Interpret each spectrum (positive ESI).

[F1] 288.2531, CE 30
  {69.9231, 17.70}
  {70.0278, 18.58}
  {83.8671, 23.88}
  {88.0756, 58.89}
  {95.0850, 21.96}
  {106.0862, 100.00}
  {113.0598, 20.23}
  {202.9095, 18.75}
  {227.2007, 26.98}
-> Main product ions: 227.2007 C14H27O2+, 113.0598 C6H9O2+, 106.0862 C4H12NO2+, 95.0850 C7H11+, 88.0756 C4H10NO+, 70.0278 C3H4NO+. Lauryl diethanolamide, CCCCCCCCCCCC(=O)N(CCO)CCO or a close isomer (C16H33NO3, [M+H]+). Class: Fatty Acyls. (p = 0.94). Eluted at 99 s.
Possible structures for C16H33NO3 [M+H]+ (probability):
15% Lauryl diethanolamide, CCCCCCCCCCCC(=O)N(CCO)CCO
85% not listed

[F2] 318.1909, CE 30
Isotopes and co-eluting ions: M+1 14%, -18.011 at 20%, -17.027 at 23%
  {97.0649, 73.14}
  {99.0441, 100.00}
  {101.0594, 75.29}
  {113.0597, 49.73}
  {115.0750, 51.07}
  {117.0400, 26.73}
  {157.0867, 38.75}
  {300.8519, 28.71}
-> Assigned ions: 101.0594 C5H9O2+, 99.0441 C5H7O2+. Likely formula C15H24O6 ([M+NH4]+, ion C15H28NO6+). (p = 0.89). Eluted at 99 s.

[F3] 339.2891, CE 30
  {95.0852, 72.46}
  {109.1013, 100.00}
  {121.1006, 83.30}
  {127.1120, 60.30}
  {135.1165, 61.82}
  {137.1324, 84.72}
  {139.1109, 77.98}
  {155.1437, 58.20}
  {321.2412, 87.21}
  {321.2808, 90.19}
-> Peaks explained: 137.1324 C10H17+, 121.1006 C9H13+, 109.1013 C8H13+. Composition C21H39O3+; not identified further. (p = 0.97). Eluted at 101 s.
Possible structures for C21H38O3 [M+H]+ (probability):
16% CC(CCOC=O)CCC1C(C)(O)CCC2C(C)(C)CCCC21C
4% [(E)-prop-1-enyl] (Z)-12-hydroxyoctadec-9-enoate, CC=COC(=O)CCCCCCCC=CCC(O)CCCCCC
80% not listed

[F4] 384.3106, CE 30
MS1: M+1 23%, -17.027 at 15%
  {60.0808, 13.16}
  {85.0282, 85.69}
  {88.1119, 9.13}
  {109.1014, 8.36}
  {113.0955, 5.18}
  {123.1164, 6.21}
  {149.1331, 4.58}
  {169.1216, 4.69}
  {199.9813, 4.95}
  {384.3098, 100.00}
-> Main product ions: 123.1164 C9H15+, 113.0955 C7H13O+, 109.1014 C8H13+, 88.1119 C5H14N+, 85.0282 C4H5O2+, 60.0808 C3H10N+. Composition C22H42NO4+; not identified further. Class: Fatty Acyls. (p = 1.00). Eluted at 101 s.

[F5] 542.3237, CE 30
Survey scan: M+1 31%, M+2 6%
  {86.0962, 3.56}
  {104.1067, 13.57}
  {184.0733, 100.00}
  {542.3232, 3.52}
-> Assigned ions: 184.0733 C5H15NO4P+, 104.1067 C5H14NO+. [M+H]+ of LPC 20:5, C28H48NO7P (rule-based lipid annotation). Eluted at 103 s.

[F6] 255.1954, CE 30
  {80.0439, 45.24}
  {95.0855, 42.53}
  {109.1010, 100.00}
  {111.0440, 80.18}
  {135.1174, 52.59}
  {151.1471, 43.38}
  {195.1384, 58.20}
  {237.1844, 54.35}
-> Peaks explained: 195.1384 C12H19O2+, 111.0440 C6H7O2+, 109.1010 C8H13+. Likely formula C15H26O3 ([M+H]+, ion C15H27O3+). (p = 0.92). Eluted at 102 s.

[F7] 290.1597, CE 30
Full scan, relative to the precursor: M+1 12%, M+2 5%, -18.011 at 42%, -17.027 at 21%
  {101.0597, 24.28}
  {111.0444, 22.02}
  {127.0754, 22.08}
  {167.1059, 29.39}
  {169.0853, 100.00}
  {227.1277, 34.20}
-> Main product ions: 227.1277 C12H19O4+, 169.0853 C9H13O3+, 167.1059 C10H15O2+, 127.0754 C7H11O2+, 111.0444 C6H7O2+, 101.0597 C5H9O2+. Likely formula C13H20O6 ([M+NH4]+, ion C13H24NO6+). (p = 0.89). Eluted at 102 s.
Possible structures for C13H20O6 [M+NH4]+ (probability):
5% 6,8-dioxotridecanedioic acid, O=C(O)CCCCC(=O)CC(=O)CCCCC(=O)O
3% CCC1CC(=O)OC(C)CC(=O)OC(C)CC(=O)O1
3% CC(C)(CC(=O)CC(=O)CC(C)(C)C(=O)O)C(=O)O (in silico)
89% not listed

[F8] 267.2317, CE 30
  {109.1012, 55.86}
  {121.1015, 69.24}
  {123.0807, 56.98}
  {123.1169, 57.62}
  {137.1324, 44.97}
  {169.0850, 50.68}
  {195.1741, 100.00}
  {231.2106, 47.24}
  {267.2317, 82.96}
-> Peaks explained: 195.1741 C13H23O+, 123.1169 C9H15+, 123.0807 C8H11O+, 121.1015 C9H13+. Composition C17H31O2+; not identified further. (p = 1.00). Eluted at 100 s.

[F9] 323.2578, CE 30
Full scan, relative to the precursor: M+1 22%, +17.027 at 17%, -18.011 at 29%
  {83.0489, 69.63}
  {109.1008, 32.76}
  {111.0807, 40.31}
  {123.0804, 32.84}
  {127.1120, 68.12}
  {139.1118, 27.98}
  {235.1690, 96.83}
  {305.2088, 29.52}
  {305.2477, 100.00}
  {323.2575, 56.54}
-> Main product ions: 305.2477 C20H33O2+, 235.1690 C15H23O2+, 83.0489 C5H7O+. Composition C20H35O3+; not identified further. (p = 1.00). Eluted at 99 s.

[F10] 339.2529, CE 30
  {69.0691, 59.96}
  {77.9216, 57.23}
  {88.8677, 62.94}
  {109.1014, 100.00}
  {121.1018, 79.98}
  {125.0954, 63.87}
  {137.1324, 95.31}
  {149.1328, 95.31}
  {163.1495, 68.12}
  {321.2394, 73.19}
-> Fragment formulas: 149.1328 C11H17+, 137.1324 C10H17+, 121.1018 C9H13+, 109.1014 C8H13+. Composition C20H35O4+; not identified further. (p = 0.97). Eluted at 103 s.

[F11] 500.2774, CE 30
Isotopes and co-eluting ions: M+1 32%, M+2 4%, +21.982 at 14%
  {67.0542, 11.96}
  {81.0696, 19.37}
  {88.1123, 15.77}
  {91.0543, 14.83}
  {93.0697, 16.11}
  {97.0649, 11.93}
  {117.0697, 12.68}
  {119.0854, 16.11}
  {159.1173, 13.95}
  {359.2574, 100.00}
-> Assigned ions: 359.2574 C23H35O3+, 81.0696 C6H9+. LPE 20:5, C25H42NO7P, [M+H]+; lysophosphatidylethanolamine by its class-specific fragments. Double-bond position and branching are not determined. Eluted at 102 s.

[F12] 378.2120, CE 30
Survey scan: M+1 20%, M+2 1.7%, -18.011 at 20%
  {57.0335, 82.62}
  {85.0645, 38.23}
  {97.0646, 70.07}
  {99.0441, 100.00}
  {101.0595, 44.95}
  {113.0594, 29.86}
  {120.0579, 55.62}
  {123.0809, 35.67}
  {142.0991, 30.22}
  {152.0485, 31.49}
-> Assigned ions: 123.0809 C8H11O+, 101.0595 C5H9O2+, 99.0441 C5H7O2+, 97.0646 C6H9O+, 85.0645 C5H9O+, 57.0335 C3H5O+. Composition C17H32NO8+; not identified further. (p = 0.98). Eluted at 102 s.

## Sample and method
Sample origin: Caenorhabditis elegans
Instrument: Thermo Orbitrap ID-X Tribrid
Time: day 1 adult
Method: positive mode lipidomics, C18
Medium: NGM plates with OP50, 51 mM NaCl
Genotype: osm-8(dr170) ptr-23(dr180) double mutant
Material: whole worms (day 1 adults)
Sample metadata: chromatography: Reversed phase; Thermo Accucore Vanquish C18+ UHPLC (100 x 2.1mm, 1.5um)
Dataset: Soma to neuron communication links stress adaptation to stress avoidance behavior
